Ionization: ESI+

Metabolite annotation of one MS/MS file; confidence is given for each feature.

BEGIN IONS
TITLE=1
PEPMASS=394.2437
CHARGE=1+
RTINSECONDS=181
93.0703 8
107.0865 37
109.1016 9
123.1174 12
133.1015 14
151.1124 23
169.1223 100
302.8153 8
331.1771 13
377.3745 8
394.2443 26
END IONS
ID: Likely formula C18H32O8 ([M+NH4]+, ion C18H36NO8+).
Annotated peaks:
- 394.2443 = C18H36NO8+ (precursor)
- 169.1223 = C10H17O2+
- 151.1124 = C10H15O+
- 133.1015 = C10H13+
- 123.1174 = C9H15+
- 109.1016 = C8H13+
- 107.0865 = C8H11+
- 93.0703 = C7H9+

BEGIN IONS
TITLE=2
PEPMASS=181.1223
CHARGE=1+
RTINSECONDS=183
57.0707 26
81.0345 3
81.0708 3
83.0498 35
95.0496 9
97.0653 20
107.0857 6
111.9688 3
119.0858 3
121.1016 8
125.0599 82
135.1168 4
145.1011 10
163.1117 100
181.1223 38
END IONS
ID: Likely formula C11H16O2 ([M+H]+, ion C11H17O2+).
Annotated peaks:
- 181.1223 = C11H17O2+ (precursor)
- 163.1117 = C11H15O+ loss of H2O
- 145.1011 = C11H13+ loss of 2 H2O
- 135.1168 = C10H15+ loss of CH2O2
- 125.0599 = C7H9O2+ loss of C4H8
- 121.1016 = C9H13+ loss of C2H4O2
- 107.0857 = C8H11+ loss of C3H6O2
- 97.0653 = C6H9O+ loss of C5H8O
- 95.0496 = C6H7O+ loss of C5H10O
- 83.0498 = C5H7O+ loss of C6H10O
- 57.0707 = C4H9+
Ranked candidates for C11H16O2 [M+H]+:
- 3-methyl-1-(7-oxabicyclo[2.2.1]heptan-2-yl)but-2-en-1-one, CC(C)=CC(=O)C1CC2CCC1O2 (10%)
- 2,2-dimethyl-5,6,7,8-tetrahydro-3H-chromen-4-one, CC1(C)CC(=O)C2=C(CCCC2)O1 (6%)
- CC(C)=CC(=O)CC1CCCC1=O (in silico) (3%)
- other (81%)

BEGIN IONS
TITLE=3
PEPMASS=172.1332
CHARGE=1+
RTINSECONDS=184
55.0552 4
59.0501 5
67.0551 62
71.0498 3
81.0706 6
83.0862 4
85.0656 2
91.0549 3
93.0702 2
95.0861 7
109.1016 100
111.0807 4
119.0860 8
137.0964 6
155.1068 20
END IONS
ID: Composition C9H18NO2+; not identified further.
Annotated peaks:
- 155.1068 = C9H15O2+ loss of NH3
- 137.0964 = C9H13O+ loss of H2O + NH3
- 119.0860 = C9H11+ loss of 2 H2O + NH3
- 111.0807 = C7H11O+ loss of C2H7NO
- 109.1016 = C8H13+ loss of CH5NO2
- 95.0861 = C7H11+ loss of C2H7NO2
- 83.0862 = C6H11+ loss of C3H7NO2
- 81.0706 = C6H9+ loss of C3H9NO2
- 67.0551 = C5H7+
- 59.0501 = C3H7O+

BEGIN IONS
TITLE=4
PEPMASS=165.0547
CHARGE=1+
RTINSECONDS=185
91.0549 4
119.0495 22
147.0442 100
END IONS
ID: Composition C9H9O3+; not identified further.
Annotated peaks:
- 147.0442 = C9H7O2+ loss of H2O
- 119.0495 = C8H7O+ loss of CH2O2

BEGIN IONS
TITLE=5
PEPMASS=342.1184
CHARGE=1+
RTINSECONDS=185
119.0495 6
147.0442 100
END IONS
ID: Composition C15H20NO8+; not identified further.
Annotated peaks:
- 147.0442 = C9H7O2+
- 119.0495 = C8H7O+

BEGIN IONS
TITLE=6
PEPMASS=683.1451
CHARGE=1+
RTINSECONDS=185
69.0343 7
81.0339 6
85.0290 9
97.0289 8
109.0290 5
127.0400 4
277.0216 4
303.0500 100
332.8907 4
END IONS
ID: Composition C29H31O19+; not identified further.
Annotated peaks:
- 303.0500 = C15H11O7+
- 127.0400 = C6H7O3+
- 109.0290 = C6H5O2+
- 97.0289 = C5H5O2+
- 85.0290 = C4H5O2+
- 81.0339 = C5H5O+
- 69.0343 = C4H5O+

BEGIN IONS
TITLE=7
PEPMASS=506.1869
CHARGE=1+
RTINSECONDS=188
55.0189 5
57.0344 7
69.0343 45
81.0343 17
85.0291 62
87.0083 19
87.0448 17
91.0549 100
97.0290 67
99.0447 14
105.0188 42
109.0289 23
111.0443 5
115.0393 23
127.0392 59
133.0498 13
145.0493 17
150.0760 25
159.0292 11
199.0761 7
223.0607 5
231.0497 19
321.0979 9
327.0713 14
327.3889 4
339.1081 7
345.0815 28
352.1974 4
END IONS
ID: Composition C21H32NO13+; not identified further.
Annotated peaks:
- 345.0815 = C14H17O10+
- 339.1081 = C16H19O8+
- 327.0713 = C14H15O9+
- 231.0497 = C9H11O7+
- 223.0607 = C11H11O5+
- 199.0761 = C13H11O2+
- 159.0292 = C6H7O5+
- 150.0760 = C5H12NO4+
- 145.0493 = C6H9O4+
- 133.0498 = C5H9O4+
- 127.0392 = C6H7O3+
- 115.0393 = C5H7O3+
- 111.0443 = C6H7O2+
- 109.0289 = C6H5O2+
- 105.0188 = C3H5O4+
- 99.0447 = C5H7O2+
- 97.0290 = C5H5O2+
- 91.0549 = C7H7+
- 87.0448 = C4H7O2+
- 87.0083 = C3H3O3+
- 85.0291 = C4H5O2+
- 81.0343 = C5H5O+
- 69.0343 = C4H5O+
- 57.0344 = C3H5O+
- 55.0189 = C3H3O+

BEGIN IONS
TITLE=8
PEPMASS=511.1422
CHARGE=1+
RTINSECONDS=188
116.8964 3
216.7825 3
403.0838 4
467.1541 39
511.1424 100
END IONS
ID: Composition C21H28NaO13+; not identified further.
Annotated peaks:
- 511.1424 = C21H28NaO13+ (precursor)
- 467.1541 = C20H28NaO11+ loss of CO2

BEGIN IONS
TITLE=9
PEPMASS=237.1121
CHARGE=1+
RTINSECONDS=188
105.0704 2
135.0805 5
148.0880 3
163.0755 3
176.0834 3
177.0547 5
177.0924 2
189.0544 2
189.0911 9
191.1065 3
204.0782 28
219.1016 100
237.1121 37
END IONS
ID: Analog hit: 1-acetyl-2,4-dimethoxybenzene | COc1ccc(C(C)=O)c(OC)c1 | [M+H]+ | delta +56.0262 | +C3H4O. Ion C13H17O4+, neutral C13H16O4. The link is tentative.
Annotated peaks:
- 237.1121 = C13H17O4+ (precursor)
- 219.1016 = C13H15O3+ loss of H2O
- 204.0782 = C12H12O3+•
- 191.1065 = C12H15O2+ loss of CH2O2
- 163.0755 = C10H11O2+ loss of C3H6O2
- 135.0805 = C9H11O+
- 105.0704 = C8H9+

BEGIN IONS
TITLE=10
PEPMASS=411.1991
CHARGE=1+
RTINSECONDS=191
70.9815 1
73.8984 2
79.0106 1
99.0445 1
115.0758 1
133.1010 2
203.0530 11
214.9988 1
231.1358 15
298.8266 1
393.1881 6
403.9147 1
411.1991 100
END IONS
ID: Likely formula C19H32O8 ([M+Na]+, ion C19H32NaO8+).
Annotated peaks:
- 411.1991 = C19H32NaO8+ (precursor)
- 393.1881 = C19H30NaO7+ loss of H2O
- 231.1358 = C13H20NaO2+
- 203.0530 = C6H12NaO6+
- 133.1010 = C10H13+
- 115.0758 = C6H11O2+
- 99.0445 = C5H7O2+
Ranked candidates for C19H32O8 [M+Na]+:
- Dihydroroseoside, CC(C=CC1(O)C(C)CC(=O)CC1(C)C)OC1OC(CO)C(O)C(O)C1O (7%)
- CC(=O)CCC1=C(C)C(OC2OC(CO)C(O)C(O)C2O)C(O)CC1(C)C (6%)
- other (87%)

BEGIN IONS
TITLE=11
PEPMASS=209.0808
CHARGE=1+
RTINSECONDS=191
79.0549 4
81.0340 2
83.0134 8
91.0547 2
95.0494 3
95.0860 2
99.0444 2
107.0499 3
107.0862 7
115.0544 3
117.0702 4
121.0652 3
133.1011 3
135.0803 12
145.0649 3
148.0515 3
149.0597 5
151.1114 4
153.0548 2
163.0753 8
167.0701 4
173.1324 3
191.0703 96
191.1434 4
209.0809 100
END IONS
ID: Likely formula C11H12O4 ([M+H]+, ion C11H13O4+).
Annotated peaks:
- 209.0809 = C11H13O4+ (precursor)
- 191.0703 = C11H11O3+ loss of H2O
- 163.0753 = C10H11O2+ loss of CH2O2
- 149.0597 = C9H9O2+ loss of C2H4O2
- 135.0803 = C9H11O+ loss of C2H2O3
- 117.0702 = C9H9+ loss of C2H4O4
- 107.0862 = C8H11+
- 83.0134 = C4H3O2+
- 79.0549 = C6H7+

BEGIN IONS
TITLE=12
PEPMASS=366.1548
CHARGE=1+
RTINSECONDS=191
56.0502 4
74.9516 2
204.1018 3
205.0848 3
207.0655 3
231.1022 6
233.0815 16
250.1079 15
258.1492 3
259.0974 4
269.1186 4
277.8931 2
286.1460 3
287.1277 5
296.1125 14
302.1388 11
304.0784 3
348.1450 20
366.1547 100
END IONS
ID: Likely formula C18H23NO7 ([M+H]+, ion C18H24NO7+).
Annotated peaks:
- 366.1547 = C18H24NO7+ (precursor)
- 348.1450 = C18H22NO6+ loss of H2O
- 302.1388 = C17H20NO4+ loss of CH2O2 + H2O
- 296.1125 = C14H18NO6+ loss of C4H6O
- 287.1277 = C17H19O4+ loss of CH5NO3
- 269.1186 = C17H17O3+ loss of CH7NO4
- 259.0974 = C15H15O4+
- 258.1492 = C16H20NO2+
- 250.1079 = C13H16NO4+
- 233.0815 = C13H13O4+
- 231.1022 = C14H15O3+
- 207.0655 = C11H11O4+
- 204.1018 = C12H14NO2+
- 56.0502 = C3H6N+

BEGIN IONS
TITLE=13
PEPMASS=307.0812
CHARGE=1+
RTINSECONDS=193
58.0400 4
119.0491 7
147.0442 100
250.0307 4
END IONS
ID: Composition C15H15O7+; not identified further.
Annotated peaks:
- 147.0442 = C9H7O2+
- 119.0491 = C8H7O+

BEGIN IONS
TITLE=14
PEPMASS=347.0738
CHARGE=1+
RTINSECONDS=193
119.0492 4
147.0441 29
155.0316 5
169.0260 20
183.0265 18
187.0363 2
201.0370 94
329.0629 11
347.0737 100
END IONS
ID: Likely formula C15H16O8 ([M+Na]+, ion C15H16NaO8+).
Annotated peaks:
- 347.0737 = C15H16NaO8+ (precursor)
- 201.0370 = C6H10NaO6+
- 183.0265 = C6H8NaO5+
- 169.0260 = C9H6NaO2+
- 155.0316 = C5H8NaO4+
- 147.0441 = C9H7O2+
- 119.0492 = C8H7O+

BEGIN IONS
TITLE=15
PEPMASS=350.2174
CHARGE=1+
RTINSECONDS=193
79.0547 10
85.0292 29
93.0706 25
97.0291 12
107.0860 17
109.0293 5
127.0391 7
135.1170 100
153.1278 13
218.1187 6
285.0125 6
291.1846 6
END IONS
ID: Likely formula C16H28O7 ([M+NH4]+, ion C16H32NO7+).
Annotated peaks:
- 218.1187 = C13H16NO2+
- 153.1278 = C10H17O+
- 135.1170 = C10H15+
- 127.0391 = C6H7O3+
- 109.0293 = C6H5O2+
- 107.0860 = C8H11+
- 97.0291 = C5H5O2+
- 93.0706 = C7H9+
- 85.0292 = C4H5O2+
- 79.0547 = C6H7+
Ranked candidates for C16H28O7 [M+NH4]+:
- CC(C)C1(OC2OC(CO)C(O)C(O)C2O)CC=C(CO)CC1 (5%)
- CC(C)=CCC(O)C(C)=CCOC1OC(CO)C(O)C(O)C1O (5%)
- other (90%)

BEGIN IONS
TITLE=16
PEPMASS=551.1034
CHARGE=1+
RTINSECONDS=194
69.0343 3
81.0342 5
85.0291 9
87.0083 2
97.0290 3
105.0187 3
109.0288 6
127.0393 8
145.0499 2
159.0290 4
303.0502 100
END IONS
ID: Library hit: Quercetin 3-O-malonylglucoside; C24H22O15; [M+H]+; O=C(O)CC(=O)OCC1OC(Oc2c(-c3ccc(O)c(O)c3)oc3cc(O)cc(O)c3c2=O)C(O)C(O)C1O. Isomers are not excluded.
Annotated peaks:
- 303.0502 = C15H11O7+
- 159.0290 = C6H7O5+
- 145.0499 = C6H9O4+
- 127.0393 = C6H7O3+
- 109.0288 = C6H5O2+
- 105.0187 = C3H5O4+
- 97.0290 = C5H5O2+
- 87.0083 = C3H3O3+
- 85.0291 = C4H5O2+
- 81.0342 = C5H5O+
- 69.0343 = C4H5O+

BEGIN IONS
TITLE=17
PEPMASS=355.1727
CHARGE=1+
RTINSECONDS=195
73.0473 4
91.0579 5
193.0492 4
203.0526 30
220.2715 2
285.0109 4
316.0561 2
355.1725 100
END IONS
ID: Likely formula C16H28O7 ([M+Na]+, ion C16H28NaO7+).
Annotated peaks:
- 355.1725 = C16H28NaO7+ (precursor)
- 203.0526 = C6H12NaO6+
- 193.0492 = C10H9O4+

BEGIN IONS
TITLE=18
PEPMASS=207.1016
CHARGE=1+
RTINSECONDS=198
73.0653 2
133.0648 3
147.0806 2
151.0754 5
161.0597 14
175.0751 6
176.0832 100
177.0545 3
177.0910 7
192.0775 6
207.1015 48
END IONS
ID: Composition C12H15O3+; not identified further.
Annotated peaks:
- 207.1015 = C12H15O3+ (precursor)
- 177.0910 = C11H13O2+ loss of CH2O
- 176.0832 = C11H12O2+•
- 175.0751 = C11H11O2+ loss of CH4O
- 161.0597 = C10H9O2+ loss of C2H6O
- 151.0754 = C9H11O2+ loss of C3H4O

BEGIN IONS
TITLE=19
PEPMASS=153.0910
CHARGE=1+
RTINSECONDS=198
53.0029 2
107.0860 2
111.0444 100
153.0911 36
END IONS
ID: Composition C9H13O2+; not identified further.
Annotated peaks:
- 153.0911 = C9H13O2+ (precursor)
- 111.0444 = C6H7O2+ loss of C3H6

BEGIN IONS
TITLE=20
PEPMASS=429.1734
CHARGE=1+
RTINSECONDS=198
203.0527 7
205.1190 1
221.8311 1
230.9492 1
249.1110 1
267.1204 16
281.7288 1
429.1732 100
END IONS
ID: Likely formula C18H30O10 ([M+Na]+, ion C18H30NaO10+).
Annotated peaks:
- 429.1732 = C18H30NaO10+ (precursor)
- 267.1204 = C12H20NaO5+
- 249.1110 = C12H18NaO4+
- 203.0527 = C6H12NaO6+
Ranked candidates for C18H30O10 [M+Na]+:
- CC(CC=CCC(C)C(CC(=O)O)OC1OC(CO)C(O)C(O)C1O)C(=O)O (10%)
- other (90%)

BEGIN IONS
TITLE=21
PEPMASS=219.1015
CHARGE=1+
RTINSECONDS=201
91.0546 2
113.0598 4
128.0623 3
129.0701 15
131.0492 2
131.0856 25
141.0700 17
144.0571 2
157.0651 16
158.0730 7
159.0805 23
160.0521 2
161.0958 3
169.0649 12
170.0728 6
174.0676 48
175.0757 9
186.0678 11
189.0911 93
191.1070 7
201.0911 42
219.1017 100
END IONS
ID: Composition C13H15O3+; not identified further.
Annotated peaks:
- 219.1017 = C13H15O3+ (precursor)
- 201.0911 = C13H13O2+ loss of H2O
- 191.1070 = C12H15O2+ loss of CO
- 189.0911 = C12H13O2+ loss of CH2O
- 186.0678 = C12H10O2+•
- 175.0757 = C11H11O2+ loss of C2H4O
- 174.0676 = C11H10O2+•
- 169.0649 = C12H9O+ loss of CH6O2
- 159.0805 = C11H11O+ loss of C2H4O2
- 157.0651 = C11H9O+ loss of C2H6O2
- 141.0700 = C11H9+ loss of C2H6O3
- 131.0856 = C10H11+ loss of C3H4O3
- 129.0701 = C10H9+ loss of C3H6O3
- 113.0598 = C6H9O2+

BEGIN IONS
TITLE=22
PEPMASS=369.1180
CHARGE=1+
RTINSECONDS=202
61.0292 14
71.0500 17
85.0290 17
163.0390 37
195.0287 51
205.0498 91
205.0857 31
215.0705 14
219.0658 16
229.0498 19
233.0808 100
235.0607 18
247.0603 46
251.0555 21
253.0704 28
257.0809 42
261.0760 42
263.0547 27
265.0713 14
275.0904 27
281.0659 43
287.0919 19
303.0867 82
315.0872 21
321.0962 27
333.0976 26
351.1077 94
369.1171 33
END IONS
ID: Composition C17H21O9+; not identified further.
Annotated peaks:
- 369.1171 = C17H21O9+ (precursor)
- 351.1077 = C17H19O8+ loss of H2O
- 333.0976 = C17H17O7+ loss of 2 H2O
- 315.0872 = C17H15O6+ loss of 3 H2O
- 303.0867 = C16H15O6+ loss of CH6O3
- 287.0919 = C16H15O5+ loss of CH6O4
- 281.0659 = C13H13O7+ loss of C4H8O2
- 265.0713 = C13H13O6+
- 263.0547 = C13H11O6+
- 261.0760 = C14H13O5+
- 257.0809 = C15H13O4+
- 253.0704 = C12H13O6+
- 251.0555 = C12H11O6+
- 247.0603 = C13H11O5+
- 235.0607 = C12H11O5+
- 233.0808 = C13H13O4+
- 219.0658 = C12H11O4+
- 215.0705 = C13H11O3+
- 205.0857 = C12H13O3+
- 205.0498 = C11H9O4+
- 195.0287 = C9H7O5+
- 163.0390 = C9H7O3+
- 85.0290 = C4H5O2+
- 71.0500 = C4H7O+
- 61.0292 = C2H5O2+
